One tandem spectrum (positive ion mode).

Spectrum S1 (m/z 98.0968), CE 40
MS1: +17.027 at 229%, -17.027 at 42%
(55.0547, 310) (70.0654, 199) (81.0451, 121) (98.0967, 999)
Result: The ion is C6H12N+. It comes off at 19.2 min.
Candidates for C6H11N [M+H]+, with the chance of each: 1-cyclobutylaziridine, C1CC(N2CC2)C1 (7%); 3-cyclopropylprop-1-en-2-amine, C=C(N)CC1CC1 (6%); (1-methylcyclobutyl)methanimine, CC1(C=N)CCC1 (3%); none of these (84%)

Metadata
Acquired on: Thermo Q Exactive HF-X Orbitrap
Sample: method: positive ion data-dependent MS/MS; run type: pooled QC; chromatography: HILIC; SeQuant ZIC- pHILIC (150 x 2.1mm,5um); material: Blood (serum)
Study: Aromatic Microbial Metabolite Hippuric Acid Potentiates Pro-Inflammatory Responses in Macrophages through TLR-MyD88 Signaling and Lipid Remodeling - Non-targeted metabolomics of C57BL/6 mice infected with Escherichia coli
